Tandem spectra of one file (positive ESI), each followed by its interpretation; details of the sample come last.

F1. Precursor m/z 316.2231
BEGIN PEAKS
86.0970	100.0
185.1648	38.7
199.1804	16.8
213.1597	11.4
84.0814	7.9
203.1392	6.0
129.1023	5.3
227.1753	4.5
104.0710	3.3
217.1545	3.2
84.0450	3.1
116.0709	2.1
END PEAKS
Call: Likely formula C15H29N3O4 ([M+H]+, ion C15H30N3O4+). RT 3.3 min.
Peak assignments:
- 84.0814 C5H10N+
- 86.0970 C5H12N+
- 129.1023 C6H13N2O+
- 185.1648 C10H21N2O+
- 199.1804 C11H23N2O+
- 203.1392 C9H19N2O3+
- 213.1597 C11H21N2O2+
- 227.1753 C12H23N2O2+

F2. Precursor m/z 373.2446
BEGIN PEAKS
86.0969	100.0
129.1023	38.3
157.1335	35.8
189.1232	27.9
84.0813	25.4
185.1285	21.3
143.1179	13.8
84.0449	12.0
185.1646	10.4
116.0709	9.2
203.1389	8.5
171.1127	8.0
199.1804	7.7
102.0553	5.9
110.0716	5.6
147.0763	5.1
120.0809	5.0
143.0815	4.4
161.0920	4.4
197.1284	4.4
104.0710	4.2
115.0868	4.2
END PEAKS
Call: Likely formula C17H32N4O5 ([M+H]+, ion C17H33N4O5+). Class: Polypeptides. RT 3.3 min.
Peak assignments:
- 84.0449 C4H6NO+
- 84.0813 C5H10N+
- 86.0969 C5H12N+
- 102.0553 C4H8NO2+
- 104.0710 C4H10NO2+
- 110.0716 C5H8N3+
- 115.0868 C5H11N2O+
- 116.0709 C5H10NO2+
- 129.1023 C6H13N2O+
- 143.0815 C6H11N2O2+
- 143.1179 C7H15N2O+
- 147.0763 C5H11N2O3+
- 157.1335 C8H17N2O+
- 161.0920 C6H13N2O3+
- 171.1127 C8H15N2O2+
- 185.1285 C9H17N2O2+
- 185.1646 C10H21N2O+
- 189.1232 C8H17N2O3+
- 197.1284 C10H17N2O2+
- 199.1804 C11H23N2O+
- 203.1389 C9H19N2O3+

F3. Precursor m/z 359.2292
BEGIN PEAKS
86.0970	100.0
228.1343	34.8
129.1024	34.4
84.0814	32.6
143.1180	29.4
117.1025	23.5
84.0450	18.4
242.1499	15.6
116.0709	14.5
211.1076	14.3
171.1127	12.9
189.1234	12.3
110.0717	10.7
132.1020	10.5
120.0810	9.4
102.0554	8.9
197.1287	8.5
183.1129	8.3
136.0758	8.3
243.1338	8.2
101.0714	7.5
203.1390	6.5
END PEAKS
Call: Likely formula C16H30N4O5 ([M+H]+, ion C16H31N4O5+). RT 3.3 min.
Peak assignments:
- 84.0450 C4H6NO+
- 84.0814 C5H10N+
- 86.0970 C5H12N+
- 101.0714 C4H9N2O+
- 102.0554 C4H8NO2+
- 110.0717 C5H8N3+
- 116.0709 C5H10NO2+
- 117.1025 C5H13N2O+
- 129.1024 C6H13N2O+
- 132.1020 C6H14NO2+
- 136.0758 C8H10NO+
- 143.1180 C7H15N2O+
- 171.1127 C8H15N2O2+
- 183.1129 C9H15N2O2+
- 189.1234 C8H17N2O3+
- 197.1287 C10H17N2O2+
- 203.1390 C9H19N2O3+
- 211.1076 C10H15N2O3+
- 228.1343 C10H18N3O3+
- 242.1499 C11H20N3O3+
- 243.1338 C11H19N2O4+

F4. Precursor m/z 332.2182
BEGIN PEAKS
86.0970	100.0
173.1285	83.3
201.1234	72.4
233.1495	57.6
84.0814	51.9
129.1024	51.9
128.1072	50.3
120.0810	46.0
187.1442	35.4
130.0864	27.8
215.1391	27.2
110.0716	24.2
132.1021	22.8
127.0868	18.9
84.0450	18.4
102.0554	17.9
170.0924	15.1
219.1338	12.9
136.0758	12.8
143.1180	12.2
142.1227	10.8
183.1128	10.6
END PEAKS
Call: Likely formula C15H29N3O5 ([M+H]+, ion C15H30N3O5+). RT 3.3 min.
Chance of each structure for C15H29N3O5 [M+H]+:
- 0.08 Val-Thr-Ile, CCC(C)C(NC(=O)C(NC(=O)C(N)C(C)C)C(C)O)C(=O)O
- 0.06 Val-Thr-Leu, CC(C)CC(NC(=O)C(NC(=O)C(N)C(C)C)C(C)O)C(=O)O
- 0.86 none of these
Peak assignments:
- 84.0450 C4H6NO+
- 84.0814 C5H10N+
- 86.0970 C5H12N+
- 102.0554 C4H8NO2+
- 110.0716 C5H8N3+
- 127.0868 C6H11N2O+
- 128.1072 C7H14NO+
- 129.1024 C6H13N2O+
- 130.0864 C6H12NO2+
- 132.1021 C6H14NO2+
- 136.0758 C8H10NO+
- 142.1227 C8H16NO+
- 143.1180 C7H15N2O+
- 170.0924 C7H12N3O2+
- 173.1285 C8H17N2O2+
- 183.1128 C9H15N2O2+
- 187.1442 C9H19N2O2+
- 201.1234 C9H17N2O3+
- 215.1391 C10H19N2O3+
- 219.1338 C9H19N2O4+
- 233.1495 C10H21N2O4+

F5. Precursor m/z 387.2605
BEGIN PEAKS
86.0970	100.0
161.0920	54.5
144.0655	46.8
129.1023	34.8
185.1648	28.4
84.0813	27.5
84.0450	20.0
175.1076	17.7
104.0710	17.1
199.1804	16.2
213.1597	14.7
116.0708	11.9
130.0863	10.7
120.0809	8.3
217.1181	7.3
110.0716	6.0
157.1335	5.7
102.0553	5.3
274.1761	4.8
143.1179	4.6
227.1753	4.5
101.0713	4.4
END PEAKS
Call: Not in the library, but it fragments like isoleucylisoleucyllysine (CCC(C)C(N)C(=O)NC(C(=O)NC(CCCCN)C(=O)O)C(C)CC) offset by +13.9793 = +O -H2. That gives C18H34N4O5 ([M+H]+). The formula is firmer than the structure. RT 3.3 min.
Peak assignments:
- 84.0450 C4H6NO+
- 84.0813 C5H10N+
- 86.0970 C5H12N+
- 102.0553 C4H8NO2+
- 110.0716 C5H8N3+
- 116.0708 C5H10NO2+
- 129.1023 C6H13N2O+
- 130.0863 C6H12NO2+
- 144.0655 C6H10NO3+
- 161.0920 C6H13N2O3+
- 199.1804 C11H23N2O+
- 213.1597 C11H21N2O2+
- 227.1753 C12H23N2O2+
- 274.1761 C12H24N3O4+

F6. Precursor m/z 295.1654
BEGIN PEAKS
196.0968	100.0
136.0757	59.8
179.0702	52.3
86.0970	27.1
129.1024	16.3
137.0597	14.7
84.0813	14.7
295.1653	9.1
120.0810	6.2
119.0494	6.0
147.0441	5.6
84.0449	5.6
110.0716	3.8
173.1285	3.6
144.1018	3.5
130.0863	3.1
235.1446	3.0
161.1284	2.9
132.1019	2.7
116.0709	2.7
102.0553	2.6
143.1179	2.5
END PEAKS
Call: Likely formula C15H22N2O4 ([M+H]+, ion C15H23N2O4+). RT 3.3 min.
Chance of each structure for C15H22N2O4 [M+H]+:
- 0.18 COC(=O)C(Cc1ccc(O)cc1)NC(=O)C(N)C(C)C
- 0.82 none of these
Peak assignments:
- 84.0449 C4H6NO+
- 84.0813 C5H10N+
- 86.0970 C5H12N+
- 119.0494 C8H7O+
- 129.1024 C6H13N2O+
- 136.0757 C8H10NO+
- 137.0597 C8H9O2+
- 147.0441 C9H7O2+
- 179.0702 C10H11O3+
- 196.0968 C10H14NO3+
- 295.1653 C15H23N2O4+ precursor

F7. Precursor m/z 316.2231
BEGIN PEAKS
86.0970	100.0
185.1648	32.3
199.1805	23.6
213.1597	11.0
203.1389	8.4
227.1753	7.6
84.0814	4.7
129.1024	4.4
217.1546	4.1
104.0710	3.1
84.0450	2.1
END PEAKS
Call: Likely formula C15H29N3O4 ([M+H]+, ion C15H30N3O4+). RT 3.3 min.
Peak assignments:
- 84.0814 C5H10N+
- 86.0970 C5H12N+
- 129.1024 C6H13N2O+
- 185.1648 C10H21N2O+
- 199.1805 C11H23N2O+
- 203.1389 C9H19N2O3+
- 213.1597 C11H21N2O2+
- 217.1546 C10H21N2O3+
- 227.1753 C12H23N2O2+

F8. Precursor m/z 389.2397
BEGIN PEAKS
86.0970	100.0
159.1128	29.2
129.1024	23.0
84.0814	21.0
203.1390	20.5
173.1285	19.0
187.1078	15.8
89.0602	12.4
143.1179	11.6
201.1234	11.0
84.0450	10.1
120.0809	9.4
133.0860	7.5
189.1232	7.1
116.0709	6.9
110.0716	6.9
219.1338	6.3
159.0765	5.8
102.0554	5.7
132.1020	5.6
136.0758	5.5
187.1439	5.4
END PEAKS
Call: Likely formula C17H32N4O6 ([M+H]+, ion C17H33N4O6+). RT 3.4 min.
Peak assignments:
- 84.0450 C4H6NO+
- 84.0814 C5H10N+
- 86.0970 C5H12N+
- 89.0602 C4H9O2+
- 102.0554 C4H8NO2+
- 110.0716 C5H8N3+
- 116.0709 C5H10NO2+
- 129.1024 C6H13N2O+
- 132.1020 C6H14NO2+
- 133.0860 C6H13O3+
- 136.0758 C8H10NO+
- 143.1179 C7H15N2O+
- 159.0765 C6H11N2O3+
- 159.1128 C7H15N2O2+
- 173.1285 C8H17N2O2+
- 187.1078 C8H15N2O3+
- 187.1439 C9H19N2O2+
- 189.1232 C8H17N2O3+
- 201.1234 C9H17N2O3+
- 203.1390 C9H19N2O3+
- 219.1338 C9H19N2O4+

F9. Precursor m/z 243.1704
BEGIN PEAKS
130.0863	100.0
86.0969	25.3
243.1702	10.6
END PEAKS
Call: Likely formula C12H22N2O3 ([M+H]+, ion C12H23N2O3+). Class: Carboxylic acids and derivatives. RT 3.4 min.
Chance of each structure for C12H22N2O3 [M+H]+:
- 0.05 CCC(C)C(N)C(=O)N1CCCCC1C(=O)O
- 0.05 1-(2-amino-4-methylpentanoyl)piperidine-2-carboxylic acid, CC(C)CC(N)C(=O)N1CCCCC1C(=O)O
- 0.90 none of these
Peak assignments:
- 86.0969 C5H12N+
- 130.0863 C6H12NO2+
- 243.1702 C12H23N2O3+ precursor

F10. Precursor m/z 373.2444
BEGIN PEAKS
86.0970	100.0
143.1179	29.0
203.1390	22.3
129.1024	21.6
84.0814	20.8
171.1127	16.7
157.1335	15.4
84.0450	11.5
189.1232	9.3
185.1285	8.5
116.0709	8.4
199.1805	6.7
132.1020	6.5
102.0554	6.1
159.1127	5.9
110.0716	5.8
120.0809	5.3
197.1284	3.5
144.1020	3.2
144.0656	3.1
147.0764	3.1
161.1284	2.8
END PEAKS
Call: Likely formula C17H32N4O5 ([M+H]+, ion C17H33N4O5+). RT 3.4 min.
Peak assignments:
- 84.0450 C4H6NO+
- 84.0814 C5H10N+
- 86.0970 C5H12N+
- 102.0554 C4H8NO2+
- 110.0716 C5H8N3+
- 116.0709 C5H10NO2+
- 129.1024 C6H13N2O+
- 132.1020 C6H14NO2+
- 143.1179 C7H15N2O+
- 157.1335 C8H17N2O+
- 159.1127 C7H15N2O2+
- 171.1127 C8H15N2O2+
- 185.1285 C9H17N2O2+
- 189.1232 C8H17N2O3+
- 199.1805 C11H23N2O+
- 203.1390 C9H19N2O3+

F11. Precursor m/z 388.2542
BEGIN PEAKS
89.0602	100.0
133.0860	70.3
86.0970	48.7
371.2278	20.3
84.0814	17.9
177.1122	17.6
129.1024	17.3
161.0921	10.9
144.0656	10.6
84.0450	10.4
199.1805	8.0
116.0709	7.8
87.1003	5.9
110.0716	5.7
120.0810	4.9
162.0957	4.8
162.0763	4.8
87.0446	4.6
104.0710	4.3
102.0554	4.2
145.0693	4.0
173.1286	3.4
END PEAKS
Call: Ion formula C16H38NO9+; adduct and structure open. Class: Organooxygen compounds. RT 3.4 min.
Peak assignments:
- 87.0446 C4H7O2+
- 89.0602 C4H9O2+
- 133.0860 C6H13O3+
- 162.0763 C6H12NO4+
- 177.1122 C8H17O4+
- 371.2278 C16H35O9+

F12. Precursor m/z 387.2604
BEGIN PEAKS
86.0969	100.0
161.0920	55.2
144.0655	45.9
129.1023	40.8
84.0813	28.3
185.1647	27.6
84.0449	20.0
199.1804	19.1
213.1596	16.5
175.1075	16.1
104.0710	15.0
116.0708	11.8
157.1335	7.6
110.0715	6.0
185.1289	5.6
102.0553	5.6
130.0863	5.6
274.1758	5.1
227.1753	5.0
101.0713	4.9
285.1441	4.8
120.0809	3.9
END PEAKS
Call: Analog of isoleucylisoleucyllysine (CCC(C)C(N)C(=O)NC(C(=O)NC(CCCCN)C(=O)O)C(C)CC); mass difference +13.9793, +O -H2. So [M+H]+ of C18H34N4O5. Treat the relationship as a lead only. RT 3.4 min.
Peak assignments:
- 84.0449 C4H6NO+
- 84.0813 C5H10N+
- 86.0969 C5H12N+
- 102.0553 C4H8NO2+
- 110.0715 C5H8N3+
- 116.0708 C5H10NO2+
- 129.1023 C6H13N2O+
- 130.0863 C6H12NO2+
- 144.0655 C6H10NO3+
- 161.0920 C6H13N2O3+
- 199.1804 C11H23N2O+
- 213.1596 C11H21N2O2+
- 227.1753 C12H23N2O2+
- 274.1758 C12H24N3O4+

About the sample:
Source given for the study: Lingulodinium
Acquired on: Q Exactive
Material: seawater dissolved organic matter (PPL extracted)
Setting: coastal pier, red tide bloom
Method: positive mode
Title: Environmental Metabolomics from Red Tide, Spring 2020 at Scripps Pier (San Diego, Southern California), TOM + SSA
